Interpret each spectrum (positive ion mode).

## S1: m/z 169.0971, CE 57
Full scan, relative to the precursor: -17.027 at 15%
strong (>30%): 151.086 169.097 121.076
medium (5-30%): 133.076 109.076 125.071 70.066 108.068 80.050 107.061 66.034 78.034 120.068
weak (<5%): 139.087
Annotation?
Likely formula C8H12N2O2 ([M+H]+, ion C8H13N2O2+). Class: Diazines. Estimated probability 0.98. tR 40 s.
Peak formulas, by exact mass: m/z 169.097 precursor | m/z 151.086 C8H11N2O+ | m/z 139.087 C7H11N2O+ | m/z 133.076 C8H9N2+ | m/z 125.071 C6H9N2O+ | m/z 121.076 C7H9N2+ | m/z 109.076 C6H9N2+ | m/z 108.068 C6H8N2+• | m/z 107.061 C6H7N2+ | m/z 80.050 C5H6N+ | m/z 78.034 C5H4N+ | m/z 70.066 C4H8N+ | m/z 66.034 C4H4N+
Ranked candidates for C8H12N2O2 [M+H]+: 2-[5-(2-hydroxyethyl)pyrazin-2-yl]ethanol, OCCc1cnc(CCO)cn1 0.24 | 2-[6-(2-hydroxyethyl)pyrazin-2-yl]ethanol, OCCc1cncc(CCO)n1 0.15 | 2-[3-(2-hydroxyethyl)pyrazin-2-yl]ethanol, OCCc1nccnc1CCO 0.04 | other 0.57

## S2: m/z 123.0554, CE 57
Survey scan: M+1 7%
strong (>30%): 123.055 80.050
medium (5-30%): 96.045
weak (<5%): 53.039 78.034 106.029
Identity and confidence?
Putatively Nicotinamide (C6H6N2O, [M+H]+): NC(=O)c1cccnc1. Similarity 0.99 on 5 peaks. tR 40 s.
Peak formulas, by exact mass: m/z 123.055 precursor | m/z 106.029 C6H4NO+ | m/z 96.045 C5H6NO+ | m/z 80.050 C5H6N+ | m/z 78.034 C5H4N+ | m/z 53.039 C4H5+

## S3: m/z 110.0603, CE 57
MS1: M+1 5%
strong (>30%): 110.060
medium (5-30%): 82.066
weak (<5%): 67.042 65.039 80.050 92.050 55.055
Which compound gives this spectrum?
The ion is C6H8NO+. Estimated probability 1.00. tR 40 s.
Peak formulas, by exact mass: m/z 110.060 precursor | m/z 92.050 C6H6N+ | m/z 82.066 C5H8N+ | m/z 80.050 C5H6N+ | m/z 65.039 C5H5+ | m/z 55.055 C4H7+

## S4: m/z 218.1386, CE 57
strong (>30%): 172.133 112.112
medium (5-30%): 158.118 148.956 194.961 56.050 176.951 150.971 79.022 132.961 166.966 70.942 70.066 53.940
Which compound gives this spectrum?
The ion is C10H20NO4+. Estimated probability 1.00. tR 40 s.
Peak formulas, by exact mass: m/z 172.133 C9H18NO2+ | m/z 158.118 C8H16NO2+ | m/z 112.112 C7H14N+ | m/z 70.066 C4H8N+ | m/z 56.050 C3H6N+

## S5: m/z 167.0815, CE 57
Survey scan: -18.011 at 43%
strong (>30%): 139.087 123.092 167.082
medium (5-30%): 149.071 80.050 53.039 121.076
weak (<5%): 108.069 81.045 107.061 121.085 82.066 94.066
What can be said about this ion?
Likely formula C8H10N2O2 ([M+H]+, ion C8H11N2O2+). Estimated probability 1.00. tR 41 s.
Peak formulas, by exact mass: m/z 167.082 precursor | m/z 149.071 C8H9N2O+ | m/z 139.087 C7H11N2O+ | m/z 123.092 C7H11N2+ | m/z 121.076 C7H9N2+ | m/z 80.050 C5H6N+ | m/z 53.039 C4H5+
Ranked candidates for C8H10N2O2 [M+H]+: Cc1nc(C)c(C(=O)O)nc1C 0.37 | 2-(2,5-dimethylpyrimidin-4-yl)acetic acid, Cc1ncc(C)c(CC(=O)O)n1 0.04 | 2-(3,6-dimethylpyrazin-2-yl)acetic acid, Cc1cnc(C)c(CC(=O)O)n1 0.04 | other 0.55

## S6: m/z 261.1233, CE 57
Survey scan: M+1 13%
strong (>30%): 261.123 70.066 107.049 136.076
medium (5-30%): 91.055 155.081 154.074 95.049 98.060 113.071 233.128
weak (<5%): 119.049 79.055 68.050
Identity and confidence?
Putatively cyclo(tyrosyl-prolyl) (C14H16N2O3, [M+H]+): O=C1C(Cc2ccc(O)cc2)N=C(O)C2CCCN12. tR 42 s.
Peak formulas, by exact mass: m/z 261.123 precursor | m/z 233.128 C13H17N2O2+ | m/z 155.081 C7H11N2O2+ (*C1N=C(O)C2CCCN2C1=O) | m/z 154.074 C7H10N2O2+• | m/z 136.076 C8H10NO+ tyrosine immonium | m/z 119.049 C8H7O+ | m/z 113.071 C5H9N2O+ | m/z 107.049 C7H7O+ hydroxybenzyl | m/z 98.060 C5H8NO+ | m/z 95.049 C6H7O+ (*c1ccc(O)cc1) | m/z 91.055 C7H7+ benzyl/tropylium | m/z 79.055 C6H7+ | m/z 70.066 C4H8N+ pyrrolinium (proline/pyrrolidine immonium)

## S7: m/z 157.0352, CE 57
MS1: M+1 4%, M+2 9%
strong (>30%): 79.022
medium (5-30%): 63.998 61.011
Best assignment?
The ion is C4H13O2S2+. Estimated probability 0.98. tR 42 s.
Peak formulas, by exact mass: m/z 79.022 C2H7OS+ | m/z 61.011 C2H5S+

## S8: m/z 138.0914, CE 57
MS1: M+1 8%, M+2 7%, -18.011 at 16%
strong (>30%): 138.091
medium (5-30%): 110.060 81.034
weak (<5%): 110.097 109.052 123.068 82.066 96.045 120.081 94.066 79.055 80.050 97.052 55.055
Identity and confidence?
The ion is C8H12NO+. Estimated probability 0.99. tR 43 s.
Peak formulas, by exact mass: m/z 138.091 precursor | m/z 123.068 C7H9NO+• | m/z 120.081 C8H10N+ | m/z 110.097 C7H12N+ | m/z 110.060 C6H8NO+ | m/z 109.052 C6H7NO+• | m/z 96.045 C5H6NO+ | m/z 94.066 C6H8N+ | m/z 82.066 C5H8N+ | m/z 81.034 C5H5O+ | m/z 80.050 C5H6N+ | m/z 79.055 C6H7+ | m/z 55.055 C4H7+

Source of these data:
Instrument: Thermo Q Exactive HF hybrid Orbitrap
This injection: dose: 20 µM; treatment: Buflomedilhydrochloride; material: bacterial growth medium; run type: medium control; medium: Brain Heart Infusion
Title: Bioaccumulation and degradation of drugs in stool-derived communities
